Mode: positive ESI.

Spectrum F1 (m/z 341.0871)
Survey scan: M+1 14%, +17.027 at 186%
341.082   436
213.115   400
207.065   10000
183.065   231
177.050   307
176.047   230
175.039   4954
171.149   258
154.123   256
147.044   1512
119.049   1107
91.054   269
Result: Formula C15H16O9, ion [M+H]+. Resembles Sinapoyl malate (COc1cc(C=CC(=O)OC(CC(=O)O)C(=O)O)cc(OC)c1O) but not peak for peak; possibly an isomer. Compound class: Cinnamic acids and derivatives. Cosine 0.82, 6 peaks. It comes off at 6.0 min. Collision energy 30.
Fragment ions: 91.054 = C7H7+; 119.049 = C8H7O+; 147.044 = C9H7O2+; 175.039 = C10H7O3+; 207.065 = C11H11O4+

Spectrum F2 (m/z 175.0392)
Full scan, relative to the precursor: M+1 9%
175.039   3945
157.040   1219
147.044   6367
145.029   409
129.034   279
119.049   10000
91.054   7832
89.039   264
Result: Ion formula C10H7O3+; adduct and structure open. May be an in-source fragment. It comes off at 5.9 min. Collision energy 30.
Fragment ions: 91.054 = C7H7+ (loss of C3O3); 119.049 = C8H7O+ (loss of C2O2); 145.029 = C9H5O2+ (loss of CH2O); 147.044 = C9H7O2+ (loss of CO); 175.039 = precursor

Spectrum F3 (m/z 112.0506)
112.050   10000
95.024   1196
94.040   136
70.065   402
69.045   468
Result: Ion formula C4H6N3O+; adduct and structure open. Likely class: Diazines. May be an in-source fragment. It comes off at 5.9 min. Collision energy 30.
Fragment ions: 69.045 = C3H5N2+ (loss of HNCO); 94.040 = C4H4N3+ (loss of H2O); 95.024 = C4H3N2O+ (loss of NH3); 112.050 = precursor

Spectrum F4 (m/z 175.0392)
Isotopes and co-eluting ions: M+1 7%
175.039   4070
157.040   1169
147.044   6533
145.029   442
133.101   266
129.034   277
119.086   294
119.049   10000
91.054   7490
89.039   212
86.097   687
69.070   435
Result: Ion formula C10H7O3+; adduct and structure open. May be an in-source fragment. It comes off at 6.0 min. Collision energy 30.
Fragment ions: 91.054 = C7H7+ (loss of C3O3); 119.049 = C8H7O+ (loss of C2O2); 145.029 = C9H5O2+ (loss of CH2O); 147.044 = C9H7O2+ (loss of CO); 175.039 = precursor

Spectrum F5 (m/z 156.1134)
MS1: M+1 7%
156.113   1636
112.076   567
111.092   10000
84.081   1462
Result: Ion formula C7H14N3O+; adduct and structure open. Likely class: Carboxylic acids and derivatives. It comes off at 6.0 min. Collision energy 30.
Fragment ions: 84.081 = C5H10N+ (loss of C2H4N2O); 111.092 = C6H11N2+ (loss of CH3NO); 112.076 = C6H10NO+ (loss of CH4N2); 156.113 = precursor

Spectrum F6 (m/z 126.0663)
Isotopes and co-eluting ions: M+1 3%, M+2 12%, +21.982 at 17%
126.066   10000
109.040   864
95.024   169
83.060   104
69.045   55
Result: Ion C5H8N3O+, likely [M+H]+ of C5H7N3O; structure open. Likely class: Diazines. It comes off at 5.9 min. Collision energy 30.
Fragment ions: 69.045 = C3H5N2+ (loss of C2H3NO); 83.060 = C4H7N2+ (loss of HNCO); 95.024 = C4H3N2O+ (loss of CH5N); 109.040 = C5H5N2O+ (loss of NH3); 126.066 = precursor
Ranked candidates for C5H7N3O [M+H]+: 3-Methylcytosine, Cn1c(N)ccnc1=O: 30%; 2-methoxypyrimidin-4-amine, COc1nccc(N)n1: 4%; not listed: 66%

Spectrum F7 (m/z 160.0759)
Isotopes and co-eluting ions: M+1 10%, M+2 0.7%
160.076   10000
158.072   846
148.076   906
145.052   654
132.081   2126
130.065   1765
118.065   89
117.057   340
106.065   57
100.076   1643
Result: Ion formula C10H10NO+; adduct and structure open. Likely class: Indoles and derivatives. It comes off at 5.9 min. Collision energy 30.
Fragment ions: 117.057 = C8H7N+•; 118.065 = C8H8N+ (loss of C2H2O); 130.065 = C9H8N+ (loss of CH2O); 132.081 = C9H10N+ (loss of CO); 145.052 = C9H7NO+•

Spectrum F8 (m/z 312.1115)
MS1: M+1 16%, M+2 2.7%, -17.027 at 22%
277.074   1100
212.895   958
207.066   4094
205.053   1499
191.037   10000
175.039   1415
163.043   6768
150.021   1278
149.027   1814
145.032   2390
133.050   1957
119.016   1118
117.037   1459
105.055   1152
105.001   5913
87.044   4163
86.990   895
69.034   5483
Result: Tentative composition C11H22NO7S+. It comes off at 6.1 min. Collision energy 30.
Fragment ions: 69.034 = C4H5O+; 86.990 = C3H3OS+; 87.044 = C4H7O2+; 105.001 = C3H5O2S+; 105.055 = C4H9O3+; 117.037 = C5H9OS+; 119.016 = C4H7O2S+; 133.050 = C5H9O4+; 145.032 = C6H9O2S+; 149.027 = C5H9O3S+; 163.043 = C6H11O3S+; 175.039 = C10H7O3+; 191.037 = C7H11O4S+; 205.053 = C8H13O4S+; 207.066 = C11H11O4+; 277.074 = C11H17O6S+ (loss of H2O + NH3)

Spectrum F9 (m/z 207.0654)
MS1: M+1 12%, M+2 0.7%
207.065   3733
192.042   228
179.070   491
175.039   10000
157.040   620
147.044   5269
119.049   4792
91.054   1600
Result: Ion formula C11H11O4+; adduct and structure open. Likely class: Cinnamic acids and derivatives. May be an in-source fragment. It comes off at 5.9 min. Collision energy 30.
Fragment ions: 91.054 = C7H7+; 119.049 = C8H7O+ (loss of C3H4O3); 147.044 = C9H7O2+ (loss of C2H4O2); 175.039 = C10H7O3+ (loss of CH4O); 179.070 = C10H11O3+ (loss of CO); 207.065 = precursor

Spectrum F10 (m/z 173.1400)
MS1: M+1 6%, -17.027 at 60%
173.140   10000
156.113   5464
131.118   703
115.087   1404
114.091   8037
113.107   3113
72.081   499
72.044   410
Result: Putatively Acetylagmatine (C7H16N4O, [M+H]+): CC(=O)NCCCCN=C(N)N No standard was run, so an isomer is possible. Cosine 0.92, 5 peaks. It comes off at 6.1 min. Collision energy 30.
Fragment ions: 113.107 = C6H13N2+ (loss of CH4N2O); 114.091 = C6H12NO+ (*CCCCNC(C)=O); 115.087 = C5H11N2O+ (loss of C2H6N2); 131.118 = C6H15N2O+ (loss of CH2N2); 156.113 = C7H14N3O+ (loss of NH3); 173.140 = precursor

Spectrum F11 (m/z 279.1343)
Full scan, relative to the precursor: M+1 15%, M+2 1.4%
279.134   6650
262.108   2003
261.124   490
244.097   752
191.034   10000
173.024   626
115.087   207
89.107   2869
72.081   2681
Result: Ion C14H19N2O4+, likely [M+H]+ of C14H18N2O4; structure open. Likely class: Cinnamic acids and derivatives. It comes off at 6.1 min. Collision energy 30.
Fragment ions: 72.081 = C4H10N+; 89.107 = C4H13N2+; 191.034 = C10H7O4+ (loss of C4H12N2); 244.097 = C14H14NO3+ (loss of H2O + NH3); 261.124 = C14H17N2O3+ (loss of H2O); 262.108 = C14H16NO4+ (loss of NH3); 279.134 = precursor
Ranked candidates for C14H18N2O4 [M+H]+: NCCCCNC(=O)C=Cc1ccc(O)c(C(=O)O)c1 (in silico): 12%; not listed: 88%

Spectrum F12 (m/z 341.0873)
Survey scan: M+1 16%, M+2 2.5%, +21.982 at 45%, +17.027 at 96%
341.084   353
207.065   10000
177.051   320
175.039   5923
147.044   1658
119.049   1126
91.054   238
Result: Formula C15H16O9, ion [M+H]+. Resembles Sinapoyl malate (COc1cc(C=CC(=O)OC(CC(=O)O)C(=O)O)cc(OC)c1O) but not peak for peak; possibly an isomer. Belongs to Phenylpropanoids and polyketides / Cinnamic acids and derivatives. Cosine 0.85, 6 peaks. It comes off at 5.9 min. Collision energy 30.
Fragment ions: 91.054 = C7H7+; 119.049 = C8H7O+; 147.044 = C9H7O2+; 175.039 = C10H7O3+; 207.065 = C11H11O4+; 341.084 = precursor

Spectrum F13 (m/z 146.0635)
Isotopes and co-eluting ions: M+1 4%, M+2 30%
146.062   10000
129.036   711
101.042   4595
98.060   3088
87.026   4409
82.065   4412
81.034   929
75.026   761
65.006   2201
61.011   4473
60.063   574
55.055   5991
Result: Ion formula C6H12NOS+; adduct and structure open. Likely class: Sulfoxides. It comes off at 5.9 min. Collision energy 30.
Fragment ions: 55.055 = C4H7+ (loss of C2H5NOS); 61.011 = C2H5S+ (loss of C4H7NO); 65.006 = CH5OS+ (loss of C5H7N); 75.026 = C3H7S+ (loss of C3H5NO); 81.034 = C5H5O+ (loss of CH7NS); 82.065 = C5H8N+ (loss of CH4OS); 87.026 = C4H7S+ (loss of C2H5NO); 98.060 = C5H8NO+ (loss of CH4S); 101.042 = C5H9S+ (loss of CH3NO); 129.036 = C6H9OS+ (loss of NH3); 146.062 = precursor

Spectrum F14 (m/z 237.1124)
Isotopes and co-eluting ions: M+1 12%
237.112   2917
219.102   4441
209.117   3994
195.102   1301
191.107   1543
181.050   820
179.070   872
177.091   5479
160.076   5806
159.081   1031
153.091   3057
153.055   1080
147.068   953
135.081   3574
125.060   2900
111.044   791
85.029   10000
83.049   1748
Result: Ion formula C13H17O4+; adduct and structure open. It comes off at 6.1 min. Collision energy 30.
Fragment ions: 83.049 = C5H7O+; 85.029 = C4H5O2+; 111.044 = C6H7O2+; 125.060 = C7H9O2+; 135.081 = C9H11O+; 153.055 = C8H9O3+ (loss of C5H8O); 153.091 = C9H13O2+ (loss of C4H4O2); 159.081 = C11H11O+ (loss of C2H6O3); 177.091 = C11H13O2+ (loss of C2H4O2); 179.070 = C10H11O3+ (loss of C3H6O); 181.050 = C9H9O4+ (loss of C4H8); 191.107 = C12H15O2+ (loss of CH2O2); 195.102 = C11H15O3+ (loss of C2H2O); 209.117 = C12H17O3+ (loss of CO); 219.102 = C13H15O3+ (loss of H2O); 237.112 = precursor

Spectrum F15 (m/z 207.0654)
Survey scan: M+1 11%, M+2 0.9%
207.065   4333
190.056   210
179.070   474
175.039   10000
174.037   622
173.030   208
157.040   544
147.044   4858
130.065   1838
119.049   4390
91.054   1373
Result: Ion formula C11H11O4+; adduct and structure open. Likely class: Cinnamic acids and derivatives. May be an in-source fragment. It comes off at 6.1 min. Collision energy 30.
Fragment ions: 91.054 = C7H7+; 119.049 = C8H7O+ (loss of C3H4O3); 147.044 = C9H7O2+ (loss of C2H4O2); 175.039 = C10H7O3+ (loss of CH4O); 179.070 = C10H11O3+ (loss of CO); 207.065 = precursor

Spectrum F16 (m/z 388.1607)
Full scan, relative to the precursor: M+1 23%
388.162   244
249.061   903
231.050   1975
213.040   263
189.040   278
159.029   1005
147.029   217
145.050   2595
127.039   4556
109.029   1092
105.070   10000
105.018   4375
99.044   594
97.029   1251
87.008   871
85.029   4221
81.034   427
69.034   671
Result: Ion C17H26NO9+, likely [M+NH4]+ of C17H22O9; structure open. It comes off at 5.9 min. Collision energy 30.
Fragment ions: 69.034 = C4H5O+; 81.034 = C5H5O+; 85.029 = C4H5O2+; 87.008 = C3H3O3+; 97.029 = C5H5O2+; 99.044 = C5H7O2+; 105.018 = C3H5O4+; 105.070 = C8H9+; 109.029 = C6H5O2+; 127.039 = C6H7O3+; 145.050 = C6H9O4+; 159.029 = C6H7O5+; 231.050 = C9H11O7+; 249.061 = C9H13O8+; 388.162 = precursor
Ranked candidates for C17H22O9 [M+NH4]+: CC(OC1OC(COC(=O)CC(=O)O)C(O)C(O)C1O)c1ccccc1 (in silico): 19%; O=C(O)CC(=O)OCC1OC(OCCc2ccccc2)C(O)C(O)C1O (in silico): 3%; not listed: 78%

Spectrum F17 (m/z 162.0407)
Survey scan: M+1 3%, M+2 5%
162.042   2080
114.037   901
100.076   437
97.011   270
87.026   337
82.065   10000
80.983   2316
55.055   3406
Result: Ion formula C6H12NS2+; adduct and structure open. It comes off at 5.9 min. Collision energy 30.
Fragment ions: 55.055 = C4H7+; 80.983 = CH5S2+ (loss of C5H7N); 82.065 = C5H8N+ (loss of CH4S2); 114.037 = C5H8NS+ (loss of CH4S); 162.042 = precursor

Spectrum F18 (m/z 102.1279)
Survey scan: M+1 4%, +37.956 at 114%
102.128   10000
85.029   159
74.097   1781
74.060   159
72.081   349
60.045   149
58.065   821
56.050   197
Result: Ion C6H16N+, likely [M+H]+ of C6H15N; structure open. Likely class: Organonitrogen compounds. It comes off at 6.1 min. Collision energy 30.
Fragment ions: 58.065 = C3H8N+ (loss of C3H8); 72.081 = C4H10N+ (loss of C2H6); 74.097 = C4H12N+ (loss of C2H4); 102.128 = precursor
Ranked candidates for C6H15N [M+H]+: Triethylamine, CCN(CC)CC: 45%; not listed: 55%

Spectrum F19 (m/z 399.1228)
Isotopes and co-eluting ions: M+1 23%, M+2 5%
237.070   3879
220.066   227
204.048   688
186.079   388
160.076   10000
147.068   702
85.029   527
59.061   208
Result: Ion C17H23N2O7S+, likely [M+H]+ of C17H22N2O7S; structure open. It comes off at 6.1 min. Collision energy 30.
Fragment ions: 85.029 = C4H5O2+; 160.076 = C10H10NO+; 204.048 = C11H10NOS+; 237.070 = C11H13N2O2S+
Ranked candidates for C17H22N2O7S [M+H]+: COc1cccc2[nH]cc(CC(=NO)SC3OC(CO)C(O)C(O)C3O)c12: 49%; not listed: 51%

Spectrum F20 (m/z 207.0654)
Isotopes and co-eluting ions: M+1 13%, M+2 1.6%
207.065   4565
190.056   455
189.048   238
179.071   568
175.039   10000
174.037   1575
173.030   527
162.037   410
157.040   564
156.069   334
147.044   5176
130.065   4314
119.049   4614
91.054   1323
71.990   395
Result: Ion formula C11H11O4+; adduct and structure open. Likely class: Cinnamic acids and derivatives. May be an in-source fragment. It comes off at 6.0 min. Collision energy 30.
Fragment ions: 91.054 = C7H7+; 119.049 = C8H7O+ (loss of C3H4O3); 147.044 = C9H7O2+ (loss of C2H4O2); 175.039 = C10H7O3+ (loss of CH4O); 179.071 = C10H11O3+ (loss of CO); 207.065 = precursor

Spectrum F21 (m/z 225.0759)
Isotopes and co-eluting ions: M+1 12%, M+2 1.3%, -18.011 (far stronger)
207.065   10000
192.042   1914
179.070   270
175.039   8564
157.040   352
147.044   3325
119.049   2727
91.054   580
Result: Neutral formula C11H12O5 ([M+H]+); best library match Sinapic acid, SMILES COc1cc(C=CC(=O)O)cc(OC)c1O. Stereochemistry is not determined. Compound class: Phenylpropanoids and polyketides > Cinnamic acids and derivatives. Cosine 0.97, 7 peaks. It comes off at 5.9 min. Collision energy 30.
Fragment ions: 91.054 = C7H7+ benzyl/tropylium; 119.049 = C8H7O+; 147.044 = C9H7O2+ coumaroyl acylium; 175.039 = C10H7O3+ (loss of CH6O2); 179.070 = C10H11O3+ (loss of CH2O2); 192.042 = C10H8O4+•; 207.065 = C11H11O4+ (loss of H2O)

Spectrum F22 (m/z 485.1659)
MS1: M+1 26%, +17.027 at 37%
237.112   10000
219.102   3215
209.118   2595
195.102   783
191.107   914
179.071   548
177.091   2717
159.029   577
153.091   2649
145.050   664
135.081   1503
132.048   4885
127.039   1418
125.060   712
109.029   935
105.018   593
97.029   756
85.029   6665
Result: Ion C22H29O12+, likely [M+H]+ of C22H28O12; structure open. It comes off at 6.0 min. Collision energy 30.
Fragment ions: 85.029 = C4H5O2+; 97.029 = C5H5O2+; 105.018 = C3H5O4+; 109.029 = C6H5O2+; 125.060 = C7H9O2+; 127.039 = C6H7O3+; 135.081 = C9H11O+; 145.050 = C6H9O4+; 153.091 = C9H13O2+; 159.029 = C6H7O5+; 177.091 = C11H13O2+; 179.071 = C10H11O3+; 191.107 = C12H15O2+; 195.102 = C11H15O3+; 209.118 = C12H17O3+; 219.102 = C13H15O3+; 237.112 = C13H17O4+

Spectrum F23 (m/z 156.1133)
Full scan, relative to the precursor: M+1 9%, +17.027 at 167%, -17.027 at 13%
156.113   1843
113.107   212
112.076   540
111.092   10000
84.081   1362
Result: Ion formula C7H14N3O+; adduct and structure open. Likely class: Carboxylic acids and derivatives. It comes off at 6.1 min. Collision energy 30.
Fragment ions: 84.081 = C5H10N+ (loss of C2H4N2O); 111.092 = C6H11N2+ (loss of CH3NO); 112.076 = C6H10NO+ (loss of CH4N2); 156.113 = precursor

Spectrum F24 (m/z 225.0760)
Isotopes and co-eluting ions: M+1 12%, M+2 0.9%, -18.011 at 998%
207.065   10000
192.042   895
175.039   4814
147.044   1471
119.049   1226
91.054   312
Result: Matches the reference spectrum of Sinapic acid. Formula C11H12O5, ion [M+H]+, structure COc1cc(C=CC(=O)O)cc(OC)c1O. Stereochemistry is not determined. (Phenylpropanoids and polyketides > Cinnamic acids and derivatives). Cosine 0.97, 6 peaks. It comes off at 6.0 min. Collision energy 30.
Fragment ions: 91.054 = C7H7+ benzyl/tropylium; 119.049 = C8H7O+; 147.044 = C9H7O2+ coumaroyl acylium; 175.039 = C10H7O3+ (loss of CH6O2); 207.065 = C11H11O4+ (loss of H2O)

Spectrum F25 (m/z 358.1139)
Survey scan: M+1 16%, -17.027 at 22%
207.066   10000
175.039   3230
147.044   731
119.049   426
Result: Ion formula C15H20NO9+; adduct and structure open. Likely class: Cinnamic acids and derivatives. It comes off at 6.0 min. Collision energy 30.
Fragment ions: 119.049 = C8H7O+; 147.044 = C9H7O2+; 175.039 = C10H7O3+; 207.066 = C11H11O4+

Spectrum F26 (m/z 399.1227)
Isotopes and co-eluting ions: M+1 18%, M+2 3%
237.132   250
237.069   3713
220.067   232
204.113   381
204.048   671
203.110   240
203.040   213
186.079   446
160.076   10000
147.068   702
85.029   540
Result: Ion C17H23N2O7S+, likely [M+H]+ of C17H22N2O7S; structure open. It comes off at 5.9 min. Collision energy 30.
Fragment ions: 85.029 = C4H5O2+; 160.076 = C10H10NO+; 204.048 = C11H10NOS+; 237.069 = C11H13N2O2S+
Ranked candidates for C17H22N2O7S [M+H]+: COc1cccc2[nH]cc(CC(=NO)SC3OC(CO)C(O)C(O)C3O)c12: 49%; not listed: 51%

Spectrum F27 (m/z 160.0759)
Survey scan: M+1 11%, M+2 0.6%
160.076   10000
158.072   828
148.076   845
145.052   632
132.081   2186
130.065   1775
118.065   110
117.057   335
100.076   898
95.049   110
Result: Ion formula C10H10NO+; adduct and structure open. Likely class: Indoles and derivatives. It comes off at 6.0 min. Collision energy 30.
Fragment ions: 95.049 = C6H7O+ (loss of C4H3N); 117.057 = C8H7N+•; 118.065 = C8H8N+ (loss of C2H2O); 130.065 = C9H8N+ (loss of CH2O); 132.081 = C9H10N+ (loss of CO); 145.052 = C9H7NO+•

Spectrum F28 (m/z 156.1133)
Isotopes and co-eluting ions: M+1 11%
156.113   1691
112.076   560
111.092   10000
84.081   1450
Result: Ion formula C7H14N3O+; adduct and structure open. Likely class: Carboxylic acids and derivatives. It comes off at 6.0 min. Collision energy 30.
Fragment ions: 84.081 = C5H10N+ (loss of C2H4N2O); 111.092 = C6H11N2+ (loss of CH3NO); 112.076 = C6H10NO+ (loss of CH4N2); 156.113 = precursor

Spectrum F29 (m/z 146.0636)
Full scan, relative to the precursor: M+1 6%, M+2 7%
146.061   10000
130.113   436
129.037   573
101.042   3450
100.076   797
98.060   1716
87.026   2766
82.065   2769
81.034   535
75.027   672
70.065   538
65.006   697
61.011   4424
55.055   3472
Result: Unassigned. It comes off at 6.0 min. Collision energy 30.

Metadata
Source: Arabidopsis thaliana
MS platform: Thermo Q Exactive HF hybrid Orbitrap
Method: HILIC amide, positive mode
Material: plant tissue
Project: Arabidopsis Nit1 knockout metabolomics
